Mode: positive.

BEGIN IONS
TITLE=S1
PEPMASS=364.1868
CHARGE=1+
81.071 4 C6H9+
82.066 4
110.061 43 C6H8NO+
114.055 12 C5H8NO2+
116.071 20 C5H10NO2+
125.071 10 C6H9N2O+
128.071 12 C6H10NO2+
153.139 9 C9H17N2+
154.050 5 C7H8NO3+
166.123 4
179.118 11 C10H15N2O+ (loss of C8H11NO4)
181.134 5 C10H17N2O+ (loss of C8H9NO4)
183.077 9 C8H11N2O3+ (loss of C10H15NO2)
193.134 31 C11H17N2O+ (loss of C7H9NO4)
195.149 6 C11H19N2O+ (loss of C7H7NO4)
207.113 22 C11H15N2O2+ (loss of C7H11NO3)
211.071 5 C9H11N2O4+ (loss of C9H15NO)
211.147 4
221.128 38 C12H17N2O2+ (loss of C6H9NO3)
223.108 4
223.144 20 C12H19N2O2+ (loss of C6H7NO3)
239.139 11
249.124 8 C13H17N2O3+ (loss of C5H9NO2)
251.102 4
292.202 41 C16H26N3O2+ (loss of C2O3)
320.196 6
336.192 100 C17H26N3O4+ (loss of CO)
346.205 4
END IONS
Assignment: Composition C18H26N3O5+; not identified further. Observed at 5.1 min.

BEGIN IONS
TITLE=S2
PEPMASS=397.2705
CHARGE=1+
177.139 5 C11H17N2+
223.144 3 C12H19N2O2+ (loss of C9H18O3)
315.195 4
343.239 5 C21H31N2O2+ (loss of 3 H2O)
361.249 26 C21H33N2O3+ (loss of 2 H2O)
379.260 54 C21H35N2O4+ (loss of H2O)
397.270 100 C21H37N2O5+ precursor
END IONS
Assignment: Composition C21H37N2O5+; not identified further. Observed at 5.2 min.

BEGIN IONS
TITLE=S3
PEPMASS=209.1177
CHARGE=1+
79.055 14 C6H7+ (loss of C6H10O3)
81.071 23 C6H9+ (loss of C6H8O3)
83.050 51 C5H7O+ (loss of C7H10O2)
84.960 67
85.964 9
91.055 10 C7H7+ (loss of C5H10O3)
93.071 25 C7H9+ (loss of C5H8O3)
95.050 9 C6H7O+ (loss of C6H10O2)
95.086 13 C7H11+ (loss of C5H6O3)
97.065 11 C6H9O+ (loss of C6H8O2)
102.971 9
107.086 19 C8H11+ (loss of C4H6O3)
111.045 100 C6H7O2+ (loss of C6H10O)
111.081 38 C7H11O+ (loss of C5H6O2)
121.102 19 C9H13+ (loss of C3H4O3)
125.987 10
131.086 14 C10H11+ (loss of C2H6O3)
135.117 26 C10H15+ (loss of C2H2O3)
143.997 14
145.001 9
145.102 24 C11H13+ (loss of CH2O2 + H2O)
149.096 15 C10H13O+ (loss of C2H4O2)
153.128 30 C10H17O+ (loss of C2O2)
163.112 53 C11H15O+ (loss of CH2O2)
173.096 14 C12H13O+ (loss of 2 H2O)
181.123 24 C11H17O2+ (loss of CO)
191.107 41 C12H15O2+ (loss of H2O)
209.117 35 C12H17O3+ precursor
END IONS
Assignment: Composition C12H17O3+; not identified further. May be an in-source fragment. Observed at 5.3 min.

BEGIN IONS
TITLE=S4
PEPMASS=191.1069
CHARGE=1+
79.055 9 C6H7+ (loss of C6H8O2)
81.071 9 C6H9+ (loss of C6H6O2)
83.050 4
91.055 10 C7H7+ (loss of C5H8O2)
93.071 17 C7H9+ (loss of C5H6O2)
95.050 3
97.065 6 C6H9O+ (loss of C6H6O)
105.070 5 C8H9+ (loss of C4H6O2)
105.963 6
107.086 18 C8H11+ (loss of C4H4O2)
111.045 4
117.070 9 C9H9+ (loss of C3H6O2)
119.086 15 C9H11+ (loss of C3H4O2)
121.065 5 C8H9O+ (loss of C4H6O)
121.102 17 C9H13+ (loss of C3H2O2)
129.070 6 C10H9+ (loss of C2H6O2)
131.086 27 C10H11+ (loss of C2H4O2)
135.117 21 C10H15+ (loss of C2O2)
145.065 5 C10H9O+ (loss of C2H6O)
145.101 47 C11H13+ (loss of CH2O2)
147.117 11 C11H15+ (loss of CO2)
149.096 15 C10H13O+ (loss of C2H2O)
155.086 8 C12H11+ (loss of 2 H2O)
163.112 98 C11H15O+ (loss of CO)
167.977 3
173.096 44 C12H13O+ (loss of H2O)
181.122 5
191.107 100 C12H15O2+ precursor
END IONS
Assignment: Composition C12H15O2+; not identified further. Possibly an in-source product of S3. Observed at 5.3 min.

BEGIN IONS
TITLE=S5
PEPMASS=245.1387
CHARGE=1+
79.055 5 C6H7+ (loss of C6H14O5)
81.071 8 C6H9+ (loss of C6H12O5)
83.050 14 C5H7O+ (loss of C7H14O4)
91.055 3
93.071 8 C7H9+ (loss of C5H12O5)
95.086 3
97.065 5 C6H9O+ (loss of C6H12O4)
107.086 7 C8H11+ (loss of C4H10O5)
109.102 20 C8H13+ (loss of C4H8O5)
111.045 72 C6H7O2+ (loss of C6H14O3)
111.081 19 C7H11O+ (loss of C5H10O4)
119.086 8 C9H11+ (loss of C3H10O5)
121.101 13 C9H13+ (loss of C3H8O5)
131.086 9 C10H11+ (loss of C2H10O5)
135.117 21 C10H15+ (loss of C2H6O5)
145.102 17 C11H13+ (loss of CH8O5)
147.117 11 C11H15+ (loss of CH6O5)
149.096 7 C10H13O+ (loss of C2H8O4)
153.128 32 C10H17O+ (loss of C2H4O4)
163.112 82 C11H15O+ (loss of CH6O4)
173.096 17 C12H13O+ (loss of H8O4)
181.123 89 C11H17O2+ (loss of CH2O2 + H2O)
191.107 100 C12H15O2+ (loss of 3 H2O)
209.118 20 C12H17O3+ (loss of 2 H2O)
227.128 71 C12H19O4+ (loss of H2O)
END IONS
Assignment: Ion C12H21O5+, likely [M+H]+ of C12H20O5; structure open. Observed at 5.3 min.
Possible structures for C12H20O5 [M+H]+ (probability): 4-Oxododecanedioic acid, O=C(O)CCCCCCCC(=O)CCC(=O)O 18%; other 82%

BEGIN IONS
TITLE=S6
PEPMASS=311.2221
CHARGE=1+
79.055 32 C6H7+
81.071 71 C6H9+
83.086 24 C6H11+
93.071 53 C7H9+
95.086 49 C7H11+
99.081 60 C6H11O+
105.071 34 C8H9+
107.086 31 C8H11+
111.081 35 C7H11O+
119.086 38 C9H11+ (loss of C9H20O4)
121.102 28 C9H13+ (loss of C9H18O4)
123.081 32 C8H11O+ (loss of C10H20O3)
133.102 37 C10H13+ (loss of C8H18O4)
135.081 28 C9H11O+ (loss of C9H20O3)
135.117 30 C10H15+ (loss of C8H16O4)
137.097 30 C9H13O+ (loss of C9H18O3)
145.101 20 C11H13+ (loss of C7H18O4)
149.133 24 C11H17+ (loss of C7H14O4)
151.112 29 C10H15O+ (loss of C8H16O3)
159.117 31 C12H15+ (loss of C6H16O4)
161.097 22 C11H13O+ (loss of C7H18O3)
168.138 66
177.128 49 C12H17O+ (loss of C6H14O3)
196.133 31
257.190 33 C18H25O+ (loss of 3 H2O)
275.201 100 C18H27O2+ (loss of 2 H2O)
293.074 25
293.211 99 C18H29O3+ (loss of H2O)
END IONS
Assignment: Composition C18H31O4+; not identified further. Observed at 5.3 min.

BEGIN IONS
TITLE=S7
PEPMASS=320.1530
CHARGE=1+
83.086 3
97.102 13 C7H13+
104.053 100 C4H10NS+
125.096 12 C8H13O+ (loss of C6H13NO4S)
133.032 18 C5H9O2S+ (loss of C9H17NO3)
150.059 46 C5H12NO2S+ (loss of C9H14O3)
189.112 11 C9H17O4+ (loss of C5H9NOS)
226.144 89 C12H20NO3+ (loss of C2H6O2S)
272.150 9 C13H22NO5+ (loss of CH4S)
302.142 7
END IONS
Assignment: Ion C14H26NO5S+, likely [M+H]+ of C14H25NO5S; structure open. Likely class: Carboxylic acids and derivatives. Observed at 5.3 min.
Possible structures for C14H25NO5S [M+H]+ (probability): CSCCC(NC(=O)CCCCCCCC(=O)O)C(=O)O (in silico) 22%; other 78%

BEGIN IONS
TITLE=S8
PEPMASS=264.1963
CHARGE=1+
83.050 3 C5H7O+ (loss of C11H19NO)
101.060 10 C5H9O2+ (loss of C11H17N)
164.144 45 C11H18N+ (loss of C5H8O2)
264.196 100 C16H26NO2+ precursor
END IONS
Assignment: Composition C16H26NO2+; not identified further. Observed at 5.4 min.

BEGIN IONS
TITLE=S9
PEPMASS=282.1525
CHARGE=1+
87.027 12 C4H7S+ (loss of C11H17NO2)
133.032 100 C5H9O2S+ (loss of C10H15N)
150.128 15 C10H16N+ (loss of C5H8O2S)
282.153 52 C15H24NO2S+ precursor
END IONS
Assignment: Ion C15H24NO2S+, likely [M+H]+ of C15H23NO2S; structure open. Observed at 5.4 min.
Possible structures for C15H23NO2S [M+H]+ (probability): CSCCC(NCCCc1ccc(C)cc1)C(=O)O (in silico) 10%; other 90%

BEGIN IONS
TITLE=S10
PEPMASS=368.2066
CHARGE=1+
81.071 7 C6H9+
93.071 4 C7H9+
95.086 6 C7H11+
97.065 6 C6H9O+
97.102 3
107.086 3
120.045 7 C7H6NO+
133.102 4
138.055 16 C7H8NO2+
149.133 3
150.055 3
164.071 4 C9H10NO2+
176.071 21 C10H10NO2+ (loss of C9H20O4)
177.128 6 C12H17O+ (loss of C7H13NO5)
194.081 29 C10H12NO3+ (loss of C9H18O3)
195.100 5
195.138 11 C12H19O2+ (loss of C7H11NO4)
196.095 10
213.149 8 C12H21O3+ (loss of C7H9NO3)
296.164 5 C19H22NO2+ (loss of H8O4)
302.176 6 C18H24NO3+ (loss of CH6O3)
304.155 6 C17H22NO4+ (loss of C2H8O2)
314.176 28 C19H24NO3+ (loss of 3 H2O)
332.186 100 C19H26NO4+ (loss of 2 H2O)
333.206 4
350.196 30 C19H28NO5+ (loss of H2O)
350.232 11
368.205 32 C19H30NO6+ precursor
END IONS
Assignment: Ion C19H30NO6+, likely [M+H]+ of C19H29NO6; structure open. Observed at 5.4 min.

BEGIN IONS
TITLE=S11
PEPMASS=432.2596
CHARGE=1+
89.060 14 C4H9O2+
97.102 5 C7H13+
107.086 7 C8H11+
125.097 7 C8H13O+
133.086 12 C6H13O3+
135.081 5 C9H11O+
145.101 4
149.097 5 C10H13O+
153.092 6 C9H13O2+
163.112 6 C11H15O+
166.123 8 C10H16NO+
170.118 25 C9H16NO2+
182.154 9 C11H20NO+
184.133 41 C10H18NO2+
191.106 10
208.134 6 C12H18NO2+
209.117 5 C12H17O3+
226.144 23 C12H20NO3+
227.128 9 C12H19O4+
244.155 7 C12H22NO4+ (loss of C9H16O4)
262.165 10
318.209 5 C19H28NO3+ (loss of C2H10O5)
336.217 14 C19H30NO4+ (loss of C2H8O4)
354.229 14 C19H32NO5+ (loss of C2H6O3)
378.228 25 C21H32NO5+ (loss of 3 H2O)
396.184 4
396.238 100 C21H34NO6+ (loss of 2 H2O)
414.249 62 C21H36NO7+ (loss of H2O)
END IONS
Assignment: C21H38NO8+ fits the precursor and fragments; [M+H]+ of C21H37NO8. Structure not assigned. Observed at 5.6 min.

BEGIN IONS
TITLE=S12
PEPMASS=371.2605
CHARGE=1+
81.070 12 C6H9+
93.070 7 C7H9+
95.086 12 C7H11+
105.070 7 C8H9+
107.086 7 C8H11+
109.102 7 C8H13+
121.102 9 C9H13+
131.086 6 C10H11+
133.101 8 C10H13+
135.117 6 C10H15+
137.097 7
145.101 8 C11H13+
147.117 6 C11H15+
157.101 10 C12H13+
159.117 10 C12H15+
173.133 6 C13H17+ (loss of C11H18O3)
183.117 8 C14H15+ (loss of C10H20O3)
185.133 10 C14H17+ (loss of C10H18O3)
197.133 14 C15H17+ (loss of C9H18O3)
211.149 14 C16H19+ (loss of C8H16O3)
225.163 6
271.170 7
311.200 7
317.174 6
335.187 6
335.238 15 C24H31O+ (loss of 2 H2O)
353.247 99 C24H33O2+ (loss of H2O)
371.261 100 C24H35O3+ precursor
END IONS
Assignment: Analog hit: Muricholic acid | CC(CCC(=O)O)C1CCC2C3C(O)C(O)C4CC(O)CCC4(C)C3CCC12C | [M+H-2H2O]+ | delta -2.0157 | -H2. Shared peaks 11, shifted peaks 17. Ion formula C24H35O3+. The scaffold is a hypothesis. Observed at 5.7 min.

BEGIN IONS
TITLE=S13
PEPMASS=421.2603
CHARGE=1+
81.071 12
93.070 13 C7H9+
95.086 13 C7H11+
107.086 12 C8H11+
121.101 9 C9H13+
131.085 8 C10H11+
145.101 7 C11H13+
157.101 8 C12H13+
159.117 9 C12H15+
171.117 7
175.113 8 C12H15O+
183.117 10 C14H15+
185.133 9 C14H17+
195.116 9
197.133 9 C15H17+
199.148 10 C15H19+
211.148 10
227.144 8 C16H19O+ (loss of C8H18O5)
293.226 9
303.214 20
321.221 36
331.206 12
339.232 33
349.216 79
367.227 100
385.237 64
403.249 63 C24H35O5+ (loss of H2O)
421.264 46 C24H37O6+ precursor
END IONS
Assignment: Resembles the [M+H]+ spectrum of 3a-7,12-diketo-cholanic-acid (CC(CCC(=O)O)C1CCC2C3C(=O)CC4CC(O)CCC4(C)C3CC(=O)C12C, m/z 405.2636); the precursor differs by +O. (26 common, 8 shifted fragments) Likely C24H36O6, observed as [M+H]+. Most simply an extra oxygen (hydroxylated or oxidized form), position undetermined. The scaffold is a hypothesis. Observed at 5.7 min.

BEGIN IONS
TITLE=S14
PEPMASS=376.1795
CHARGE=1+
97.066 5 C6H9O+
104.053 72 C4H10NS+
107.086 5 C8H11+
109.102 11 C8H13+
111.044 37 C6H7O2+
111.081 10 C7H11O+
113.060 5 C6H9O2+
121.101 5 C9H13+
131.086 7 C10H11+
133.032 12 C5H9O2S+
135.117 13 C10H15+
145.101 11 C11H13+
147.117 8 C11H15+
149.096 7 C10H13O+
150.058 29 C5H12NO2S+
153.127 17 C10H17O+
163.112 50 C11H15O+
173.096 12 C12H13O+
181.122 61 C11H17O2+ (loss of C6H13NO4S)
191.107 79 C12H15O2+ (loss of C5H15NO4S)
209.117 23
227.128 100 C12H19O4+ (loss of C5H11NO2S)
264.159 9 C15H22NO3+ (loss of C2H8O3S)
282.170 25 C15H24NO4+ (loss of C2H6O2S)
330.173 9 C16H28NO4S+ (loss of CH2O2)
358.167 10
358.247 5
376.180 15 C17H30NO6S+ precursor
END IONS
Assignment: Ion C17H30NO6S+, likely [M+H]+ of C17H29NO6S; structure open. Likely class: Carboxylic acids and derivatives. Observed at 5.9 min.
Possible structures for C17H29NO6S [M+H]+ (probability): CSCCC(NC(=O)CCC(=O)CCCCCCCC(=O)O)C(=O)O (in silico) 11%; CSCCC(NC(=O)CCCCCCCC(=O)CCC(=O)O)C(=O)O (in silico) 7%; other 82%

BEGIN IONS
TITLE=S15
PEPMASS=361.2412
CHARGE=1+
79.055 3 C6H7+
81.071 7 C6H9+
83.086 8 C6H11+
87.027 6 C4H7S+
91.055 4 C7H7+
93.070 5 C7H9+
95.086 8 C7H11+
97.102 4 C7H13+
99.081 3 C6H11O+
105.070 4 C8H9+
107.086 6 C8H11+
109.102 7 C8H13+
119.086 6 C9H11+
121.102 2 C9H13+
123.117 2 C9H15+
125.096 4 C8H13O+
131.089 13 C7H15S+
133.101 8 C10H13+
135.117 5 C10H15+
137.096 10 C9H13O+
147.117 3 C11H15+
151.112 2 C10H15O+
185.099 4 C10H17OS+ (loss of C9H20O3)
189.112 3 C9H17O4+ (loss of C10H20S)
203.110 6 C10H19O2S+ (loss of C9H18O2)
277.217 8 C18H29O2+ (loss of CH8O2S)
325.219 4
361.241 100 C19H37O4S+ precursor
END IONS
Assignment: C19H37O4S+ fits the precursor and fragments; [M+H]+ of C19H36O4S. Structure not assigned. Observed at 5.9 min.

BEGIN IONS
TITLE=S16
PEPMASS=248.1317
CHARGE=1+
99.081 11 C6H11O+ (loss of C5H11NO2S)
102.055 4 C4H8NO2+ (loss of C7H14OS)
104.053 77 C4H10NS+ (loss of C7H12O3)
133.032 42 C5H9O2S+ (loss of C6H13NO)
150.059 100 C5H12NO2S+ (loss of C6H10O)
154.123 9 C9H16NO+ (loss of C2H6O2S)
200.128 27 C10H18NO3+ (loss of CH4S)
202.126 5 C10H20NOS+ (loss of CH2O2)
END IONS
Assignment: [M+H]+, C11H21NO3S, CCCCCC(=O)NC(CCSC)C(=O)O, Met-C6:0 [level 2]. Observed at 5.9 min.

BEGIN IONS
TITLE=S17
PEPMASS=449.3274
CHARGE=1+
81.071 16 C6H9+
93.071 15 C7H9+
95.086 16 C7H11+
107.086 16 C8H11+
121.101 15 C9H13+
131.086 13 C10H11+
133.102 12 C10H13+
135.117 11 C10H15+
147.117 15 C11H15+
157.102 12 C12H13+
159.117 16 C12H15+
171.117 12 C13H15+
183.117 11 C14H15+
185.133 13 C14H17+
199.148 13 C15H19+
211.148 11 C16H19+
213.164 18 C16H21+
231.174 14
239.179 22
253.195 58
255.211 37 C19H27+ (loss of C8H18O5)
271.206 86 C19H27O+ (loss of C8H18O4)
273.221 14 C19H29O+ (loss of C8H16O4)
289.216 15 C19H29O2+ (loss of C8H16O3)
369.224 16
377.284 13 C27H37O+ (loss of H8O4)
395.295 100 C27H39O2+ (loss of 3 H2O)
413.305 36 C27H41O3+ (loss of 2 H2O)
END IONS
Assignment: Composition C27H45O5+; not identified further. Likely class: Steroids and steroid derivatives. Observed at 6.0 min.
Possible structures (probability): CC(CCC(O)C(C)C1C(O)CC2C3C(O)CC4CC(O)CCC4(C)C3CCC21C)C(=O)O as [M+H-H2O]+ 17%; CC(CCC(O)C(C)C1CCC2C3C(O)CC4CC(O)CCC4(C)C3CC(O)C12C)C(=O)O as [M+H-H2O]+ 9%; CC1CCC(C(C)C2CCC3C4C(O)CC5CC(O)CCC5(C)C4CC(O)C23C)OC1=O as [M+H]+ 3%; CC(CCC(O)C(C)C(=O)O)C1C(O)CC2C3C(O)CC4CC(O)CCC4(C)C3CCC21C as [M+H-H2O]+ 3%; other 68%

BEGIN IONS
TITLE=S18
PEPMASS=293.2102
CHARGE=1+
79.055 19 C6H7+
81.071 42 C6H9+
83.086 16 C6H11+
90.977 18
91.055 20 C7H7+
93.070 36 C7H9+
95.050 90 C6H7O+ (loss of C12H22O2)
95.086 32 C7H11+ (loss of C11H18O3)
99.081 18 C6H11O+ (loss of C12H18O2)
105.070 19 C8H9+ (loss of C10H20O3)
107.086 33 C8H11+ (loss of C10H18O3)
109.102 22 C8H13+ (loss of C10H16O3)
119.086 28 C9H11+ (loss of C9H18O3)
121.101 15 C9H13+ (loss of C9H16O3)
133.101 22 C10H13+ (loss of C8H16O3)
137.096 21 C9H13O+ (loss of C9H16O2)
145.101 18 C11H13+ (loss of C7H16O3)
147.117 15 C11H15+ (loss of C7H14O3)
149.096 24 C10H13O+ (loss of C8H16O2)
151.112 100 C10H15O+ (loss of C8H14O2)
159.117 21 C12H15+ (loss of C6H14O3)
163.112 44 C11H15O+ (loss of C7H14O2)
177.128 23 C12H17O+ (loss of C6H12O2)
223.116 17
223.135 32 C13H19O3+ (loss of C5H10)
257.190 25 C18H25O+ (loss of 2 H2O)
275.197 65
293.208 74
END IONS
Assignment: Composition C18H29O3+; not identified further. Observed at 6.0 min.

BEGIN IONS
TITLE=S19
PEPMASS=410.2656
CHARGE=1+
81.071 4
116.071 12 C5H10NO2+
168.138 45 C10H18NO+
195.139 5 C12H19O2+
196.133 100 C11H18NO2+
267.207 4
277.216 11 C18H29O2+ (loss of C3H7N3O3)
293.212 5 C18H29O3+ (loss of C3H7N3O2)
295.200 8
295.228 3
END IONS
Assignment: Ion C21H36N3O5+, likely [M+H]+ of C21H35N3O5; structure open. Likely class: Carboxylic acids and derivatives. Observed at 6.0 min.

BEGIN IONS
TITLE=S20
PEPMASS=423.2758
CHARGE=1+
81.071 9
93.071 7 C7H9+
95.086 16 C7H11+
105.070 7 C8H9+
107.086 8 C8H11+
123.081 8
143.086 8 C11H11+
145.102 8 C11H13+
157.101 10 C12H13+
169.102 9 C13H13+
197.133 7 C15H17+
209.133 7 C16H17+
211.148 25 C16H19+
223.149 7 C17H19+
225.164 20
229.159 18 C16H21O+ (loss of C8H18O5)
235.149 11
253.159 10
271.169 10
305.226 16 C23H29+ (loss of CH10O6)
309.186 8 C21H25O2+ (loss of C3H14O4)
323.237 27 C23H31O+ (loss of CH8O5)
333.223 18 C24H29O+ (loss of H10O5)
341.248 13 C23H33O2+ (loss of CH6O4)
351.232 100 C24H31O2+ (loss of H8O4)
369.243 90 C24H33O3+ (loss of 3 H2O)
387.254 44 C24H35O4+ (loss of 2 H2O)
405.265 46 C24H37O5+ (loss of H2O)
END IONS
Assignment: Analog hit: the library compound | CCC(CO)OC(=O)CCC(C)C1CCC2C3C(=O)CC4CC(O)CCC4(C)C3CC(=O)C12C | [M+H]+ | delta -54.0470 | -C4H6. (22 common, 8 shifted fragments) That gives C24H38O6 ([M+H]+). Treat the relationship as a lead only. Observed at 6.1 min.

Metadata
Organism or sample type: Mus musculus
MS platform: Q Exactive
Method: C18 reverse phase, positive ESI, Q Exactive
Treatment: iron-enriched diet (0.6% Fe)
Material: feces
Health: healthy
Time: day 75
Extract: methanol-water (4:1)
Study: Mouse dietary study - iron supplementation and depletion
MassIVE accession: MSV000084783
